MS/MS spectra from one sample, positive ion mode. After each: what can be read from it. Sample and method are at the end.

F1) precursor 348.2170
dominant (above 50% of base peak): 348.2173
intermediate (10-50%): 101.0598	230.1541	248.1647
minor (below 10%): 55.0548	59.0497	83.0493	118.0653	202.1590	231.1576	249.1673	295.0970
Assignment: Ion formula probably C20H30NO4+. Estimated probability 0.89. It comes off at 210 s.
Peak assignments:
- m/z 348.2173 C20H30NO4+ precursor
- m/z 248.1647 C15H22NO2+ loss of C5H8O2
- m/z 230.1541 C15H20NO+ loss of C5H10O3
- m/z 202.1590 C14H20N+ loss of C6H10O4
- m/z 118.0653 C8H8N+
- m/z 101.0598 C5H9O2+
- m/z 83.0493 C5H7O+
- m/z 55.0548 C4H7+

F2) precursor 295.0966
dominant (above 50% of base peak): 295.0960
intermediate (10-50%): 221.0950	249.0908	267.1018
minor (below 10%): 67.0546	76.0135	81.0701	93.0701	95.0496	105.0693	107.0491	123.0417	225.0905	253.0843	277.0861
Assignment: Ion formula C18H15O4+; adduct and structure open. Estimated probability 1.00. It comes off at 210 s.
Peak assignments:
- m/z 295.0960 C18H15O4+ precursor
- m/z 277.0861 C18H13O3+ loss of H2O
- m/z 267.1018 C17H15O3+ loss of CO
- m/z 249.0908 C17H13O2+ loss of CH2O2
- m/z 225.0905 C15H13O2+ loss of C3H2O2
- m/z 107.0491 C7H7O+ loss of C11H8O3
- m/z 105.0693 C8H9+ loss of C10H6O4
- m/z 95.0496 C6H7O+
- m/z 93.0701 C7H9+
- m/z 81.0701 C6H9+
- m/z 67.0546 C5H7+

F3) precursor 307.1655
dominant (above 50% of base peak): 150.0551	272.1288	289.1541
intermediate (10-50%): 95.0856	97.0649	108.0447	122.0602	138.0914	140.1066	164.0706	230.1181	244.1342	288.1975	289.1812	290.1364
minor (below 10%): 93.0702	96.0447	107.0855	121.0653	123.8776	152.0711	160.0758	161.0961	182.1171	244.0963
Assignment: Ion formula C16H23N2O4+; adduct and structure open. Estimated probability 0.98. It comes off at 210 s.
Peak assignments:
- m/z 289.1541 C16H21N2O3+ loss of H2O
- m/z 272.1288 C16H18NO3+ loss of H2O + NH3
- m/z 244.1342 C15H18NO2+ loss of CH5NO2
- m/z 244.0963 C14H14NO3+ loss of C2H9NO
- m/z 230.1181 C14H16NO2+ loss of C2H7NO2
- m/z 182.1171 C10H16NO2+ loss of C6H7NO2
- m/z 164.0706 C9H10NO2+ loss of C7H13NO2
- m/z 161.0961 C11H13O+ loss of C5H10N2O3
- m/z 160.0758 C10H10NO+ loss of C6H13NO3
- m/z 152.0711 C8H10NO2+ loss of C8H13NO2
- m/z 150.0551 C8H8NO2+ loss of C8H15NO2
- m/z 140.1066 C8H14NO+ loss of C8H9NO3
- m/z 138.0914 C8H12NO+ loss of C8H11NO3
- m/z 122.0602 C7H8NO+ loss of C9H15NO3
- m/z 121.0653 C8H9O+ loss of C8H14N2O3
- m/z 108.0447 C6H6NO+ loss of C10H17NO3
- m/z 107.0855 C8H11+
- m/z 97.0649 C6H9O+
- m/z 96.0447 C5H6NO+
- m/z 95.0856 C7H11+
- m/z 93.0702 C7H9+

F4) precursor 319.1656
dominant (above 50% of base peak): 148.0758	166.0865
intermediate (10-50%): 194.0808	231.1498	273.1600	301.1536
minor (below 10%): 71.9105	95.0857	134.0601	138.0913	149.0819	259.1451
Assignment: C17H23N2O4+; most likely C17H22N2O4 as [M+H]+. No structure assigned. Estimated probability 0.94. It comes off at 211 s.
Peak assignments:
- m/z 273.1600 C16H21N2O2+ loss of CH2O2
- m/z 259.1451 C15H19N2O2+ loss of C2H4O2
- m/z 231.1498 C14H19N2O+ loss of C3H4O3
- m/z 194.0808 C10H12NO3+ loss of C7H11NO
- m/z 166.0865 C9H12NO2+ loss of C8H11NO2
- m/z 148.0758 C9H10NO+ loss of C8H13NO3
- m/z 138.0913 C8H12NO+ loss of C9H11NO3
- m/z 134.0601 C8H8NO+ loss of C9H15NO3
- m/z 95.0857 C7H11+

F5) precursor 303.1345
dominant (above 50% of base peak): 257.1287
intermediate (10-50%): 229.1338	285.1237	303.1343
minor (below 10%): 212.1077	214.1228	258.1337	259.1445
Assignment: C16H19N2O4+; most likely C16H18N2O4 as [M+H]+. No structure assigned. Estimated probability 0.93. It comes off at 213 s.
Peak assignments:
- m/z 303.1343 C16H19N2O4+ precursor
- m/z 285.1237 C16H17N2O3+ loss of H2O
- m/z 257.1287 C15H17N2O2+ loss of CH2O2
- m/z 229.1338 C14H17N2O+ loss of C2H2O3
Candidates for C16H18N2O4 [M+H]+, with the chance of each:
- 0.10 C=CC1=C(C)C(=CC2=C(C)C(CCC(=O)O)C(=O)N2)NC1=O
- 0.07 CCC1=C(C)C(=O)NC1=CC1=NC(=O)C(CCC(=O)O)=C1C (in silico)
- 0.83 not listed

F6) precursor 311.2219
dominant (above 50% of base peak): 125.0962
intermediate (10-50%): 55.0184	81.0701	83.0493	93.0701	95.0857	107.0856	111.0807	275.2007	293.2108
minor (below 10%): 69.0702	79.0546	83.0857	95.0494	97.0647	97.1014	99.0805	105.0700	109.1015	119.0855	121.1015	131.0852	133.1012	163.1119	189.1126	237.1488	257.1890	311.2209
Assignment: Ion formula C18H31O4+; adduct and structure open. Estimated probability 1.00. It comes off at 213 s.
Peak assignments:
- m/z 311.2209 C18H31O4+ precursor
- m/z 293.2108 C18H29O3+ loss of H2O
- m/z 275.2007 C18H27O2+ loss of 2 H2O
- m/z 237.1488 C14H21O3+ loss of C4H10O
- m/z 189.1126 C9H17O4+ loss of C9H14
- m/z 163.1119 C11H15O+ loss of C7H16O3
- m/z 133.1012 C10H13+ loss of C8H18O4
- m/z 131.0852 C10H11+ loss of C8H20O4
- m/z 125.0962 C8H13O+ loss of C10H18O3
- m/z 121.1015 C9H13+ loss of C9H18O4
- m/z 119.0855 C9H11+ loss of C9H20O4
- m/z 111.0807 C7H11O+
- m/z 109.1015 C8H13+
- m/z 107.0856 C8H11+
- m/z 105.0700 C8H9+
- m/z 99.0805 C6H11O+
- m/z 97.1014 C7H13+
- m/z 97.0647 C6H9O+
- m/z 95.0857 C7H11+
- m/z 95.0494 C6H7O+
- m/z 93.0701 C7H9+
- m/z 83.0857 C6H11+
- m/z 83.0493 C5H7O+
- m/z 81.0701 C6H9+
- m/z 79.0546 C6H7+
- m/z 69.0702 C5H9+
- m/z 55.0184 C3H3O+

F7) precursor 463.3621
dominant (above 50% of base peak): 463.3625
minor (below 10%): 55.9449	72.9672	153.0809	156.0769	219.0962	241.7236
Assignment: No confident match or formula. It comes off at 214 s.

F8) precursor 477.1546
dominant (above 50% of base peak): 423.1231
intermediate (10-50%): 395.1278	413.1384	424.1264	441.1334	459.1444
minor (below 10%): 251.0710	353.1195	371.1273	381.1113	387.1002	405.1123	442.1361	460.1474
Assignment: C27H25O8+; most likely C27H24O8 as [M+H]+. No structure assigned. Estimated probability 0.90. It comes off at 214 s.
Peak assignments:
- m/z 459.1444 C27H23O7+ loss of H2O
- m/z 441.1334 C27H21O6+ loss of 2 H2O
- m/z 423.1231 C27H19O5+ loss of 3 H2O
- m/z 413.1384 C26H21O5+ loss of CH2O2 + H2O
- m/z 405.1123 C27H17O4+ loss of H8O4
- m/z 395.1278 C26H19O4+ loss of CH6O4
- m/z 381.1113 C25H17O4+ loss of C2H8O4
- m/z 251.0710 C16H11O3+

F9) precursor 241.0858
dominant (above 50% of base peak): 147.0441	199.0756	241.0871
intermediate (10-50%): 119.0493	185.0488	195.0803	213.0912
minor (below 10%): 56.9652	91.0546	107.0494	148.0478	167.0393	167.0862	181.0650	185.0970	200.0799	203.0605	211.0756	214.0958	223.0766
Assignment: C15H13O3+; most likely C15H12O3 as [M+H]+. No structure assigned. Estimated probability 0.78. It comes off at 217 s.
Peak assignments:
- m/z 241.0871 C15H13O3+ precursor
- m/z 213.0912 C14H13O2+ loss of CO
- m/z 199.0756 C13H11O2+ loss of C2H2O
- m/z 195.0803 C14H11O+ loss of CH2O2
- m/z 147.0441 C9H7O2+ loss of C6H6O
- m/z 119.0493 C8H7O+ loss of C7H6O2
Candidates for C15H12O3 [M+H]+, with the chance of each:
- 0.06 2,3-bis(4-hydroxyphenyl)prop-2-enal, O=CC(=Cc1ccc(O)cc1)c1ccc(O)cc1
- 0.03 3,3-bis(4-hydroxyphenyl)prop-2-enal, O=CC=C(c1ccc(O)cc1)c1ccc(O)cc1
- 0.03 3-(4-hydroxyphenyl)-1H-isochromen-7-ol, Oc1ccc(C2=Cc3ccc(O)cc3CO2)cc1
- 0.88 not listed

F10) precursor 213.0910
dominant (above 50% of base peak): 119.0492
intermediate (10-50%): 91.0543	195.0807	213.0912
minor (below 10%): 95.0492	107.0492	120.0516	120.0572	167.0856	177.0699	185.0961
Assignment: Ion formula C14H13O2+; adduct and structure open. Class: Stilbenes. Estimated probability 1.00. It comes off at 217 s.
Peak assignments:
- m/z 213.0912 C14H13O2+ precursor
- m/z 195.0807 C14H11O+ loss of H2O
- m/z 177.0699 C14H9+ loss of 2 H2O
- m/z 167.0856 C13H11+ loss of CH2O2
- m/z 119.0492 C8H7O+ loss of C6H6O
- m/z 107.0492 C7H7O+ loss of C7H6O
- m/z 91.0543 C7H7+ loss of C7H6O2

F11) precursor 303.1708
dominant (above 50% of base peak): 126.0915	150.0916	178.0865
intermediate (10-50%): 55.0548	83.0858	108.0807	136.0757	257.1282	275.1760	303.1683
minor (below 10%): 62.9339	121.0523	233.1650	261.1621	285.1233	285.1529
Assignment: Ion formula C17H23N2O3+; adduct and structure open. Estimated probability 0.99. It comes off at 219 s.
Peak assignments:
- m/z 303.1683 C17H23N2O3+ precursor
- m/z 275.1760 C16H23N2O2+ loss of CO
- m/z 257.1282 C15H17N2O2+ loss of C2H6O
- m/z 233.1650 C14H21N2O+ loss of C3H2O2
- m/z 178.0865 C10H12NO2+ loss of C7H11NO
- m/z 150.0916 C9H12NO+ loss of C8H11NO2
- m/z 136.0757 C8H10NO+ loss of C9H13NO2
- m/z 126.0915 C7H12NO+ loss of C10H11NO2
- m/z 108.0807 C7H10N+ loss of C10H13NO3
- m/z 83.0858 C6H11+
- m/z 55.0548 C4H7+

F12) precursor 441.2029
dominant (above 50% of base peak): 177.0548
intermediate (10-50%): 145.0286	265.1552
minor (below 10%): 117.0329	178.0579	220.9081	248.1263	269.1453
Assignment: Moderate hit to Diferuloyl putrescine, O=C(C=Cc1ccc(O)c(OC)c1)NCCCCNC(=O)C=Cc1ccc(O)c(OC)c1; C24H28N2O6 as [M+H]+. The formula is firmer than the structure. (Phenols). It comes off at 220 s.
Peak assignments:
- m/z 265.1552 C14H21N2O3+ loss of C10H8O3
- m/z 177.0548 C10H9O3+
- m/z 145.0286 C9H5O2+
- m/z 117.0329 C8H5O+

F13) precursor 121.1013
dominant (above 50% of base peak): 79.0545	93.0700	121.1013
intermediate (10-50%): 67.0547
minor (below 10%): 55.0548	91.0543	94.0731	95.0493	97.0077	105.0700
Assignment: Ion formula C9H13+; adduct and structure open. Estimated probability 1.00. It comes off at 220 s.
Peak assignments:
- m/z 121.1013 C9H13+ precursor
- m/z 105.0700 C8H9+ loss of CH4
- m/z 93.0700 C7H9+ loss of C2H4
- m/z 91.0543 C7H7+ loss of C2H6
- m/z 79.0545 C6H7+ loss of C3H6
- m/z 67.0547 C5H7+ loss of C4H6
- m/z 55.0548 C4H7+ loss of C5H6

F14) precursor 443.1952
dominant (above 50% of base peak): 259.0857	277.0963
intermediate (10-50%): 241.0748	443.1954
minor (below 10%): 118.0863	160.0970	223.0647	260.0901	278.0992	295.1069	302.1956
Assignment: No confident match or formula. It comes off at 221 s.

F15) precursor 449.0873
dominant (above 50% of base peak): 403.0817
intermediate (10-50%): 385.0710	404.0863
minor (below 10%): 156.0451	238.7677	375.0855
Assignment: C24H17O9+; most likely C24H16O9 as [M+H]+. No structure assigned. Estimated probability 0.97. It comes off at 225 s.
Peak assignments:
- m/z 403.0817 C23H15O7+ loss of CH2O2
- m/z 385.0710 C23H13O6+ loss of CH2O2 + H2O
Candidates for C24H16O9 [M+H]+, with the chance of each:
- 0.04 CC(C(=O)O)c1c(O)cc2c(c1C(=O)O)C1(OC(=O)c3ccccc31)c1ccc(O)cc1O2
- 0.04 11-O-Demethyl-6-deoxypradinone I, Cc1cc2c(c(O)c1C(=O)O)-c1c(cc3c(c1O)C(=O)c1cc(O)cc(O)c1C3=O)CC2O
- 0.04 CC(C(=O)O)c1ccc2c(c1C(=O)O)C(=O)OC21c2ccc(O)cc2Oc2cc(O)ccc21
- 0.88 not listed

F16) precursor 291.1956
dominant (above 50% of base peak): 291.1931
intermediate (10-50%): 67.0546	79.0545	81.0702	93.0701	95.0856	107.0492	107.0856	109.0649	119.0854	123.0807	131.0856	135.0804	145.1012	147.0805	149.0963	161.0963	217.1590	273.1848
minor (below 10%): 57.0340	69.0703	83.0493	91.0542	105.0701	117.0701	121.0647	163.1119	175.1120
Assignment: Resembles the [M+H-H2O]+ spectrum of FA 18:3;O2 (m/z 293.2111); the precursor differs by -H2. 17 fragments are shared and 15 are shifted. Ion formula C18H27O3+. The scaffold is a hypothesis. It comes off at 226 s.
Peak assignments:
- m/z 291.1931 C18H27O3+ precursor
- m/z 273.1848 C18H25O2+ loss of H2O
- m/z 175.1120 C12H15O+ loss of C6H12O2
- m/z 163.1119 C11H15O+ loss of C7H12O2
- m/z 161.0963 C11H13O+ loss of C7H14O2
- m/z 149.0963 C10H13O+ loss of C8H14O2
- m/z 147.0805 C10H11O+ loss of C8H16O2
- m/z 145.1012 C11H13+ loss of C7H14O3
- m/z 135.0804 C9H11O+ loss of C9H16O2
- m/z 131.0856 C10H11+ loss of C8H16O3
- m/z 123.0807 C8H11O+ loss of C10H16O2
- m/z 121.0647 C8H9O+ loss of C10H18O2
- m/z 119.0854 C9H11+ loss of C9H16O3
- m/z 117.0701 C9H9+ loss of C9H18O3
- m/z 109.0649 C7H9O+ loss of C11H18O2
- m/z 107.0856 C8H11+ loss of C10H16O3
- m/z 107.0492 C7H7O+ loss of C11H20O2
- m/z 105.0701 C8H9+ loss of C10H18O3
- m/z 95.0856 C7H11+ loss of C11H16O3
- m/z 93.0701 C7H9+ loss of C11H18O3
- m/z 91.0542 C7H7+
- m/z 83.0493 C5H7O+
- m/z 81.0702 C6H9+
- m/z 79.0545 C6H7+
- m/z 69.0703 C5H9+
- m/z 67.0546 C5H7+
- m/z 57.0340 C3H5O+

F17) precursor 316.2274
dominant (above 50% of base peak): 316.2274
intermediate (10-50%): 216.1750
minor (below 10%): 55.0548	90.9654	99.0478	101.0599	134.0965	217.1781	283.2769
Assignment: Ion formula C20H30NO2+; adduct and structure open. Estimated probability 0.99. It comes off at 229 s.
Peak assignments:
- m/z 316.2274 C20H30NO2+ precursor
- m/z 216.1750 C15H22N+ loss of C5H8O2
- m/z 134.0965 C9H12N+ loss of C11H18O2
- m/z 101.0599 C5H9O2+
- m/z 55.0548 C4H7+

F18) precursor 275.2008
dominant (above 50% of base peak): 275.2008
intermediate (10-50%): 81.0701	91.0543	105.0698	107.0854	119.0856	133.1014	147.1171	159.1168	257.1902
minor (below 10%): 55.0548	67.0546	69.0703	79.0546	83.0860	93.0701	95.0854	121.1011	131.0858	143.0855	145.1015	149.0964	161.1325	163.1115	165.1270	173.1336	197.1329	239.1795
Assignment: Ion formula C18H27O2+; adduct and structure open. Class: Fatty Acyls. Estimated probability 1.00. It comes off at 239 s.
Peak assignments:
- m/z 275.2008 C18H27O2+ precursor
- m/z 257.1902 C18H25O+ loss of H2O
- m/z 239.1795 C18H23+ loss of 2 H2O
- m/z 197.1329 C15H17+ loss of C3H10O2
- m/z 165.1270 C11H17O+ loss of C7H10O
- m/z 163.1115 C11H15O+ loss of C7H12O
- m/z 161.1325 C12H17+ loss of C6H10O2
- m/z 159.1168 C12H15+ loss of C6H12O2
- m/z 149.0964 C10H13O+ loss of C8H14O
- m/z 147.1171 C11H15+ loss of C7H12O2
- m/z 145.1015 C11H13+ loss of C7H14O2
- m/z 143.0855 C11H11+ loss of C7H16O2
- m/z 133.1014 C10H13+ loss of C8H14O2
- m/z 131.0858 C10H11+ loss of C8H16O2
- m/z 121.1011 C9H13+ loss of C9H14O2
- m/z 119.0856 C9H11+ loss of C9H16O2
- m/z 107.0854 C8H11+ loss of C10H16O2
- m/z 105.0698 C8H9+ loss of C10H18O2
- m/z 95.0854 C7H11+ loss of C11H16O2
- m/z 93.0701 C7H9+ loss of C11H18O2
- m/z 91.0543 C7H7+ loss of C11H20O2
- m/z 83.0860 C6H11+ loss of C12H16O2
- m/z 81.0701 C6H9+ loss of C12H18O2
- m/z 79.0546 C6H7+ loss of C12H20O2
- m/z 69.0703 C5H9+
- m/z 67.0546 C5H7+
- m/z 55.0548 C4H7+

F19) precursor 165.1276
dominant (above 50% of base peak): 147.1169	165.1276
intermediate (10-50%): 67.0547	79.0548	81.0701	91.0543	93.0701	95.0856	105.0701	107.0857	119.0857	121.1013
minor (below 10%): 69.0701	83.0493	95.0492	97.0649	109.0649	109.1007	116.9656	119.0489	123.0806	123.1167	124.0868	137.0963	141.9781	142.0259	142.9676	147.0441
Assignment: Ion formula C11H17O+; adduct and structure open. Class: Organooxygen compounds. Estimated probability 1.00. It comes off at 241 s.
Peak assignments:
- m/z 165.1276 C11H17O+ precursor
- m/z 147.1169 C11H15+ loss of H2O
- m/z 137.0963 C9H13O+ loss of C2H4
- m/z 123.1167 C9H15+ loss of C2H2O
- m/z 123.0806 C8H11O+ loss of C3H6
- m/z 121.1013 C9H13+ loss of C2H4O
- m/z 119.0857 C9H11+ loss of C2H6O
- m/z 109.1007 C8H13+ loss of C3H4O
- m/z 109.0649 C7H9O+ loss of C4H8
- m/z 107.0857 C8H11+ loss of C3H6O
- m/z 105.0701 C8H9+ loss of C3H8O
- m/z 97.0649 C6H9O+ loss of C5H8
- m/z 95.0856 C7H11+ loss of C4H6O
- m/z 95.0492 C6H7O+ loss of C5H10
- m/z 93.0701 C7H9+ loss of C4H8O
- m/z 91.0543 C7H7+ loss of C4H10O
- m/z 83.0493 C5H7O+ loss of C6H10
- m/z 81.0701 C6H9+ loss of C5H8O
- m/z 79.0548 C6H7+ loss of C5H10O
- m/z 69.0701 C5H9+ loss of C6H8O
- m/z 67.0547 C5H7+ loss of C6H10O

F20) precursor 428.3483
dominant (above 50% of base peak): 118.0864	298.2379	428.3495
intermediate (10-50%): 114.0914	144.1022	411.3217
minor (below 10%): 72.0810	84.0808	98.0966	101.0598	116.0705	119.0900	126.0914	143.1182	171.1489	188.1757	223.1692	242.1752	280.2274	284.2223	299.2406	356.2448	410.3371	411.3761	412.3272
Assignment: Ion formula probably C23H46N3O4+. Estimated probability 0.82. It comes off at 241 s.
Peak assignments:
- m/z 428.3495 C23H46N3O4+ precursor
- m/z 411.3217 C23H43N2O4+ loss of NH3
- m/z 410.3371 C23H44N3O3+ loss of H2O
- m/z 298.2379 C17H32NO3+ loss of C6H14N2O
- m/z 284.2223 C16H30NO3+ loss of C7H16N2O
- m/z 280.2274 C17H30NO2+ loss of C6H16N2O2
- m/z 242.1752 C13H24NO3+ loss of C10H22N2O
- m/z 144.1022 C7H14NO2+
- m/z 126.0914 C7H12NO+
- m/z 118.0864 C5H12NO2+
- m/z 114.0914 C6H12NO+
Candidates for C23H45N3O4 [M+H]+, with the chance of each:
- 0.18 CC(=O)NCCCCNCCCNC(=O)CCCCCCCCCCCCC(=O)O (in silico)
- 0.82 not listed

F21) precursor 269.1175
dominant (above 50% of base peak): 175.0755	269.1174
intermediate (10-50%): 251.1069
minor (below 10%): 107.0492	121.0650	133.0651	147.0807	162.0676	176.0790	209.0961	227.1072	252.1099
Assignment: Ion formula C17H17O3+; adduct and structure open. Estimated probability 1.00. It comes off at 244 s.
Peak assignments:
- m/z 269.1174 C17H17O3+ precursor
- m/z 251.1069 C17H15O2+ loss of H2O
- m/z 175.0755 C11H11O2+ loss of C6H6O
- m/z 133.0651 C9H9O+ loss of C8H8O2
- m/z 121.0650 C8H9O+ loss of C9H8O2
- m/z 107.0492 C7H7O+ loss of C10H10O2

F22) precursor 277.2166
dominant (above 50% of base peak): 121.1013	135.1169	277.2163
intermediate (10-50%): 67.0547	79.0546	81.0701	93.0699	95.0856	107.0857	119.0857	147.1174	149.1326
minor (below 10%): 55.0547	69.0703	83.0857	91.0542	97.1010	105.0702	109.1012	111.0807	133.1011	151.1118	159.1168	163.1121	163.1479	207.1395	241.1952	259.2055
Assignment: Ion formula C18H29O2+; adduct and structure open. Estimated probability 1.00. It comes off at 245 s.
Peak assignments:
- m/z 277.2163 C18H29O2+ precursor
- m/z 259.2055 C18H27O+ loss of H2O
- m/z 241.1952 C18H25+ loss of 2 H2O
- m/z 163.1479 C12H19+ loss of C6H10O2
- m/z 163.1121 C11H15O+ loss of C7H14O
- m/z 159.1168 C12H15+ loss of C6H14O2
- m/z 151.1118 C10H15O+ loss of C8H14O
- m/z 149.1326 C11H17+ loss of C7H12O2
- m/z 147.1174 C11H15+ loss of C7H14O2
- m/z 135.1169 C10H15+ loss of C8H14O2
- m/z 133.1011 C10H13+ loss of C8H16O2
- m/z 121.1013 C9H13+ loss of C9H16O2
- m/z 119.0857 C9H11+ loss of C9H18O2
- m/z 111.0807 C7H11O+ loss of C11H18O
- m/z 109.1012 C8H13+ loss of C10H16O2
- m/z 107.0857 C8H11+ loss of C10H18O2
- m/z 105.0702 C8H9+ loss of C10H20O2
- m/z 97.1010 C7H13+ loss of C11H16O2
- m/z 95.0856 C7H11+ loss of C11H18O2
- m/z 93.0699 C7H9+ loss of C11H20O2
- m/z 91.0542 C7H7+ loss of C11H22O2
- m/z 83.0857 C6H11+ loss of C12H18O2
- m/z 81.0701 C6H9+ loss of C12H20O2
- m/z 79.0546 C6H7+ loss of C12H22O2
- m/z 69.0703 C5H9+
- m/z 67.0547 C5H7+
- m/z 55.0547 C4H7+

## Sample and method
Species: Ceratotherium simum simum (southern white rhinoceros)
Mass spectrometer: Q Exactive
Setting: zoo
Latitude and longitude as deposited: 32.88 N, 117.23 W
Method: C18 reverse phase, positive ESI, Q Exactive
Material: feces
Health: healthy
Extract: methanol-water (1:1)
Sex: female
Dataset: SD Zoo - Rhino fecal samples 2019
